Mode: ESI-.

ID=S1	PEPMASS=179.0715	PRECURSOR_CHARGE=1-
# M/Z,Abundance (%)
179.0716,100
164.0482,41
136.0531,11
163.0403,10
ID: Ion C10H11O3-, likely [M-H]- of C10H12O3; structure open.
Peak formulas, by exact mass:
179.0716: precursor
164.0482: C9H8O3-•
163.0403: C9H7O3- loss of CH4
136.0531: C8H8O2-•

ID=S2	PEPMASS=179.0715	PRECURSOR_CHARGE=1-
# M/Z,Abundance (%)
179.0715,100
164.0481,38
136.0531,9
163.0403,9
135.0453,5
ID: Ion C10H11O3-, likely [M-H]- of C10H12O3; structure open.
Peak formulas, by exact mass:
179.0715: precursor
164.0481: C9H8O3-•
163.0403: C9H7O3- loss of CH4
136.0531: C8H8O2-•
135.0453: C8H7O2- loss of C2H4O

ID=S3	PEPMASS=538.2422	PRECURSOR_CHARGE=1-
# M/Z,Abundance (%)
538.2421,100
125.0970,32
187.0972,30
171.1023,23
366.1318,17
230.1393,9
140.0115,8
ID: The ion is C23H41NO11P-. Likely class: Glycerophospholipids.
Peak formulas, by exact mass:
538.2421: precursor
366.1318: C14H25NO8P-
230.1393: C11H20NO4-
187.0972: C9H15O4-
171.1023: C9H15O3-
140.0115: C2H7NO4P-
125.0970: C8H13O-

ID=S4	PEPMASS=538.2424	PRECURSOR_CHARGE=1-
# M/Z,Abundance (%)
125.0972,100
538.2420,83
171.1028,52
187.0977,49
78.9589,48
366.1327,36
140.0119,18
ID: The ion is C23H41NO11P-. Likely class: Glycerophospholipids.
Peak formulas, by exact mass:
538.2420: precursor
366.1327: C14H25NO8P-
187.0977: C9H15O4-
171.1028: C9H15O3-
140.0119: C2H7NO4P-
125.0972: C8H13O-
78.9589: O3P-

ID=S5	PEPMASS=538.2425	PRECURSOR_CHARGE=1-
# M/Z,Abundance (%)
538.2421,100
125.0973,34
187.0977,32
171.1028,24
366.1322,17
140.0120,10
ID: The ion is C23H41NO11P-. Likely class: Glycerophospholipids.
Peak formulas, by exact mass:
538.2421: precursor
366.1322: C14H25NO8P-
187.0977: C9H15O4-
171.1028: C9H15O3-
140.0120: C2H7NO4P-
125.0973: C8H13O-

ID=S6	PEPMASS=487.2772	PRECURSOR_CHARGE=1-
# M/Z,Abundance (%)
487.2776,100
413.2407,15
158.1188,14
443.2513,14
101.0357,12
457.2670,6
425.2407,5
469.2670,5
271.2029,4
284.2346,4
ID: The ion is C22H39N4O8-.
Peak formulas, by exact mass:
487.2776: precursor
469.2670: C22H37N4O7- loss of H2O
457.2670: C21H37N4O7- loss of CH2O
443.2513: C20H35N4O7- loss of C2H4O
425.2407: C20H33N4O6- loss of C2H6O2
413.2407: C19H33N4O6- loss of C3H6O2
284.2346: C15H30N3O2-
271.2029: C14H27N2O3-
158.1188: C8H16NO2-
101.0357: C3H5N2O2-

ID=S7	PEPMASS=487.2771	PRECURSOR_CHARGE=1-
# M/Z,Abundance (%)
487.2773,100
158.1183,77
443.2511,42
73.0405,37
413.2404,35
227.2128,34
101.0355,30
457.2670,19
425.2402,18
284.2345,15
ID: The ion is C22H39N4O8-.
Peak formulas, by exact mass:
487.2773: precursor
457.2670: C21H37N4O7- loss of CH2O
443.2511: C20H35N4O7- loss of C2H4O
425.2402: C20H33N4O6- loss of C2H6O2
413.2404: C19H33N4O6- loss of C3H6O2
284.2345: C15H30N3O2-
227.2128: C13H27N2O-
158.1183: C8H16NO2-
101.0355: C3H5N2O2-
73.0405: C2H5N2O-

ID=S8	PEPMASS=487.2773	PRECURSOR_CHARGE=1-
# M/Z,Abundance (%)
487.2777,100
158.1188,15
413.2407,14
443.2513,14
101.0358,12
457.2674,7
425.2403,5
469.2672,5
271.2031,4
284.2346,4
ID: The ion is C22H39N4O8-.
Peak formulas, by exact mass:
487.2777: precursor
469.2672: C22H37N4O7- loss of H2O
457.2674: C21H37N4O7- loss of CH2O
443.2513: C20H35N4O7- loss of C2H4O
425.2403: C20H33N4O6- loss of C2H6O2
413.2407: C19H33N4O6- loss of C3H6O2
284.2346: C15H30N3O2-
271.2031: C14H27N2O3-
158.1188: C8H16NO2-
101.0358: C3H5N2O2-

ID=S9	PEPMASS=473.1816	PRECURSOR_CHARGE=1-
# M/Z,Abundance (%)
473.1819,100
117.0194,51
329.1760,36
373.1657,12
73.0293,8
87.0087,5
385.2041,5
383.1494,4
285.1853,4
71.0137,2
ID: The ion is C25H29O9-.
Peak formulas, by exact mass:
473.1819: precursor
383.1494: C22H23O6- loss of C3H6O3
373.1657: C21H25O6-
329.1760: C20H25O4-
285.1853: C19H25O2-
117.0194: C4H5O4-
87.0087: C3H3O3-
73.0293: C3H5O2-
71.0137: C3H3O2-

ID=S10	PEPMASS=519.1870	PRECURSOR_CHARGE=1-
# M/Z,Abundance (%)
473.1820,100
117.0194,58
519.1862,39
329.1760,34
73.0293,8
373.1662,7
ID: The ion is C26H31O11-.
Peak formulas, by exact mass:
519.1862: precursor
473.1820: C25H29O9- loss of CH2O2
373.1662: C21H25O6-
329.1760: C20H25O4-
117.0194: C4H5O4-
73.0293: C3H5O2-

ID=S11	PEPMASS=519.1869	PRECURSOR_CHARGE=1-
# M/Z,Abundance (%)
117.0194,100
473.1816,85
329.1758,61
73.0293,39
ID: The ion is C26H31O11-.
Peak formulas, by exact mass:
473.1816: C25H29O9- loss of CH2O2
329.1758: C20H25O4-
117.0194: C4H5O4-
73.0293: C3H5O2-

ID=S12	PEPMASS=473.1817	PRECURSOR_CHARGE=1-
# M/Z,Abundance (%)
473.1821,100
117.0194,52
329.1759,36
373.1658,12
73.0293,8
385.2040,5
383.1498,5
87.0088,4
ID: The ion is C25H29O9-.
Peak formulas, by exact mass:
473.1821: precursor
383.1498: C22H23O6- loss of C3H6O3
373.1658: C21H25O6-
329.1759: C20H25O4-
117.0194: C4H5O4-
87.0088: C3H3O3-
73.0293: C3H5O2-

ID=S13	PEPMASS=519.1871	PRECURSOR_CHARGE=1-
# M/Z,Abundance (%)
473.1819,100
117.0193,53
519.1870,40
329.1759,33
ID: The ion is C26H31O11-.
Peak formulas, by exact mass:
519.1870: precursor
473.1819: C25H29O9- loss of CH2O2
329.1759: C20H25O4-
117.0193: C4H5O4-

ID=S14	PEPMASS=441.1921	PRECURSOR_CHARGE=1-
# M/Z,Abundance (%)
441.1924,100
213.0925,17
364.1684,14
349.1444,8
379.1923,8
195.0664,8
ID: The ion is C25H29O7-.
Peak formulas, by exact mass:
441.1924: precursor
379.1923: C24H27O4- loss of CH2O3
364.1684: C23H24O4-•
349.1444: C22H21O4- loss of C3H8O3
213.0925: C14H13O2-
195.0664: C10H11O4-

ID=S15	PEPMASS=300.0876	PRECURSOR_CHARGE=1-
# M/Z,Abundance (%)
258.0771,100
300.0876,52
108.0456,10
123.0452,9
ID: Ion C16H14NO5-, likely [M-H]- of C16H15NO5; structure open. Likely class: Benzene and substituted derivatives.
Chance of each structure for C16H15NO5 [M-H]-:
0.14 COc1cc(C(=O)Nc2ccc(O)cc2)ccc1OC(C)=O
0.86 not listed
Peak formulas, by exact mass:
300.0876: precursor
258.0771: C14H12NO4- loss of C2H2O
123.0452: C7H7O2-
108.0456: C6H6NO-

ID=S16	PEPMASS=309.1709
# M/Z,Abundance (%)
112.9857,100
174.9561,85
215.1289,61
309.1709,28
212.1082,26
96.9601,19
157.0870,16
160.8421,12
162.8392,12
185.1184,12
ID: Unknown.

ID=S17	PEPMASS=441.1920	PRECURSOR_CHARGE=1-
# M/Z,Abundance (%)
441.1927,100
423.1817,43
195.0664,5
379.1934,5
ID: The ion is C25H29O7-.
Peak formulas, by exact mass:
441.1927: precursor
423.1817: C25H27O6- loss of H2O
195.0664: C10H11O4-

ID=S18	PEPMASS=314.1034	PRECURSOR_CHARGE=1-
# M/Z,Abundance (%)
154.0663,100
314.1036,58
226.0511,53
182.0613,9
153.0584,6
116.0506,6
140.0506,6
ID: Best ion formula, uncertain: C17H16NO5-.
Peak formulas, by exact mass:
314.1036: precursor
226.0511: C13H8NO3- loss of C4H8O2
182.0613: C12H8NO-
154.0663: C11H8N-
140.0506: C10H6N-
116.0506: C8H6N-

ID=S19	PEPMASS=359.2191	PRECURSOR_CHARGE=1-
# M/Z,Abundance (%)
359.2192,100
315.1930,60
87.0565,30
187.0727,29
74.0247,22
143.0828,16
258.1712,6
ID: Ion C17H31N2O6-, likely [M-H]- of C17H32N2O6; structure open. Likely class: Carboxylic acids and derivatives.
Chance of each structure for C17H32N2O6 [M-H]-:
0.06 CCCCCCCCC(O)CC(=O)NCC(=O)NC(C(=O)O)C(C)O (in silico)
0.06 CCCCCCCC(O)CC(=O)NC(C)C(=O)NC(C(=O)O)C(C)O (in silico)
0.88 not listed
Peak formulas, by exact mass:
359.2192: precursor
315.1930: C15H27N2O5- loss of C2H4O
258.1712: C13H24NO4-
187.0727: C7H11N2O4-
143.0828: C6H11N2O2-
87.0565: C3H7N2O-
74.0247: C2H4NO2-

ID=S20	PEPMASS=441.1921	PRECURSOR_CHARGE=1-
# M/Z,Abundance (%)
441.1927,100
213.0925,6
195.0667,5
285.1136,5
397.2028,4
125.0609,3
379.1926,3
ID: The ion is C25H29O7-.
Peak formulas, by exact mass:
441.1927: precursor
397.2028: C24H29O5- loss of CO2
379.1926: C24H27O4- loss of CH2O3
285.1136: C17H17O4-
213.0925: C14H13O2-
195.0667: C10H11O4-
125.0609: C7H9O2-

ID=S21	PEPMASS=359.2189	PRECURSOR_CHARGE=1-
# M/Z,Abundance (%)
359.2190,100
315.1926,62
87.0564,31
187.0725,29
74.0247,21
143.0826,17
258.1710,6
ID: Ion C17H31N2O6-, likely [M-H]- of C17H32N2O6; structure open. Likely class: Carboxylic acids and derivatives.
Chance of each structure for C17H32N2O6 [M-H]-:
0.06 CCCCCCCCC(O)CC(=O)NCC(=O)NC(C(=O)O)C(C)O (in silico)
0.06 CCCCCCCC(O)CC(=O)NC(C)C(=O)NC(C(=O)O)C(C)O (in silico)
0.88 not listed
Peak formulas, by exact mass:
359.2190: precursor
315.1926: C15H27N2O5- loss of C2H4O
258.1710: C13H24NO4-
187.0725: C7H11N2O4-
143.0826: C6H11N2O2-
87.0564: C3H7N2O-
74.0247: C2H4NO2-

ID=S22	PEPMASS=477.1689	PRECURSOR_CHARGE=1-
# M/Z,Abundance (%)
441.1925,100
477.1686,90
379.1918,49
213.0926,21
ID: The ion is C25H30ClO7-.
Peak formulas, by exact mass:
477.1686: precursor
441.1925: C25H29O7- loss of HCl
379.1918: C24H27O4- loss of CH3ClO3
213.0926: C14H13O2-

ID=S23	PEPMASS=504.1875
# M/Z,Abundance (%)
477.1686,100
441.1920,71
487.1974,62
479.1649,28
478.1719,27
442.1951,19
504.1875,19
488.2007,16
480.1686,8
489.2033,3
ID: Unknown.

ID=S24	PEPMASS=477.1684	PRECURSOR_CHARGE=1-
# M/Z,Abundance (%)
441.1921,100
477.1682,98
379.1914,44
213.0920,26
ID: The ion is C25H30ClO7-.
Peak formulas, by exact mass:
477.1682: precursor
441.1921: C25H29O7- loss of HCl
379.1914: C24H27O4- loss of CH3ClO3
213.0920: C14H13O2-

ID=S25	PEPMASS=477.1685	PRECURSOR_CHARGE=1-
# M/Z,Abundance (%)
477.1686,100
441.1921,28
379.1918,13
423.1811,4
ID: The ion is C25H30ClO7-.
Peak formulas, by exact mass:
477.1686: precursor
441.1921: C25H29O7- loss of HCl
423.1811: C25H27O6- loss of H3ClO
379.1918: C24H27O4- loss of CH3ClO3

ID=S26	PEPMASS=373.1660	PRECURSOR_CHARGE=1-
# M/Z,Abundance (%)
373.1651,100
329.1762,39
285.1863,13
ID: Ion C21H25O6-, likely [M-H]- of C21H26O6; structure open.
Peak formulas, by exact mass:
373.1651: precursor
329.1762: C20H25O4- loss of CO2
285.1863: C19H25O2- loss of C2O4

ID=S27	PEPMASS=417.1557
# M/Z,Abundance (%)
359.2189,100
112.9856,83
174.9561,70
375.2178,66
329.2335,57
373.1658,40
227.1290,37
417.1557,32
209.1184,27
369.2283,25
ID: Unassigned.

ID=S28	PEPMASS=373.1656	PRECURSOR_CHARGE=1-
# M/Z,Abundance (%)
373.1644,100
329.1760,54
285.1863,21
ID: Ion C21H25O6-, likely [M-H]- of C21H26O6; structure open.
Peak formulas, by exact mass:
373.1644: precursor
329.1760: C20H25O4- loss of CO2
285.1863: C19H25O2- loss of C2O4

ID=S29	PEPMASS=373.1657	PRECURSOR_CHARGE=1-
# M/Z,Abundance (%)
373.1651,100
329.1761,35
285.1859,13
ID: Ion C21H25O6-, likely [M-H]- of C21H26O6; structure open.
Peak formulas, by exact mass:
373.1651: precursor
329.1761: C20H25O4- loss of CO2
285.1859: C19H25O2- loss of C2O4

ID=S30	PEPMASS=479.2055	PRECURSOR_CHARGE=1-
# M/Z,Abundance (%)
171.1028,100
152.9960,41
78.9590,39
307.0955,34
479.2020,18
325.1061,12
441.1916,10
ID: The ion is C21H36O10P-. Likely class: Glycerophospholipids.
Peak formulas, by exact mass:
479.2020: precursor
325.1061: C12H22O8P-
307.0955: C12H20O7P-
171.1028: C9H15O3-
152.9960: C3H6O5P-
78.9590: O3P-

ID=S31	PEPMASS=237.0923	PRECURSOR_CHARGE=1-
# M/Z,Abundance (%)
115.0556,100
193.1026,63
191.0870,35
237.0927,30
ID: The ion is C16H13O2-.
Peak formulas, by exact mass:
237.0927: precursor
193.1026: C15H13- loss of CO2
191.0870: C15H11- loss of CH2O2
115.0556: C9H7-

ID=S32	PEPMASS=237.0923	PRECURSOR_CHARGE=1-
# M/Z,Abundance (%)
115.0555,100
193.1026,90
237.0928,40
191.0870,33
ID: The ion is C16H13O2-.
Peak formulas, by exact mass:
237.0928: precursor
193.1026: C15H13- loss of CO2
191.0870: C15H11- loss of CH2O2
115.0555: C9H7-

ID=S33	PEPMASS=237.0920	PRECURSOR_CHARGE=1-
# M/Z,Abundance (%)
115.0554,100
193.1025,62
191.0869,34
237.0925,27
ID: The ion is C16H13O2-.
Peak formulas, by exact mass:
237.0925: precursor
193.1025: C15H13- loss of CO2
191.0869: C15H11- loss of CH2O2
115.0554: C9H7-

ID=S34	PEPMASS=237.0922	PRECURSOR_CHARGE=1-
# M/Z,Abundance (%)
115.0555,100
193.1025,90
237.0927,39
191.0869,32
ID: The ion is C16H13O2-.
Peak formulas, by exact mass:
237.0927: precursor
193.1025: C15H13- loss of CO2
191.0869: C15H11- loss of CH2O2
115.0555: C9H7-

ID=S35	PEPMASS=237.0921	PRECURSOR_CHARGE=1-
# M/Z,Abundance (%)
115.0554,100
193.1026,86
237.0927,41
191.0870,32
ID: The ion is C16H13O2-.
Peak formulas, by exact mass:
237.0927: precursor
193.1026: C15H13- loss of CO2
191.0870: C15H11- loss of CH2O2
115.0554: C9H7-

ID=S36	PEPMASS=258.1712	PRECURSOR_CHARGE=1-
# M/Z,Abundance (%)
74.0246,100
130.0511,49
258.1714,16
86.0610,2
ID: Ion C13H24NO4-, likely [M-H]- of C13H25NO4; structure open. Likely class: Carboxylic acids and derivatives.
Peak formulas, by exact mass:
258.1714: precursor
130.0511: C5H8NO3-
74.0246: C2H4NO2-

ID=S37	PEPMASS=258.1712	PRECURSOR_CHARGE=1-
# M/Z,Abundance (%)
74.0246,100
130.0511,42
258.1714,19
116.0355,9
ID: Ion C13H24NO4-, likely [M-H]- of C13H25NO4; structure open. Likely class: Carboxylic acids and derivatives.
Chance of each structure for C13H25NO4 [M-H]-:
0.11 3-hydroxyundecanoyl glycine, CCCCCCCCC(O)CC(=O)NCC(=O)O (in silico)
0.89 not listed
Peak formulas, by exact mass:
258.1714: precursor
130.0511: C5H8NO3-
116.0355: C4H6NO3-
74.0246: C2H4NO2-

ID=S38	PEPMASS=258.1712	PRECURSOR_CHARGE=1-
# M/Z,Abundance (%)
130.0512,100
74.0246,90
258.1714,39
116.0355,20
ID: Ion C13H24NO4-, likely [M-H]- of C13H25NO4; structure open. Likely class: Carboxylic acids and derivatives.
Chance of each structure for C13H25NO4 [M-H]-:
0.11 3-hydroxyundecanoyl glycine, CCCCCCCCC(O)CC(=O)NCC(=O)O (in silico)
0.89 not listed
Peak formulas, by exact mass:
258.1714: precursor
130.0512: C5H8NO3-
116.0355: C4H6NO3-
74.0246: C2H4NO2-
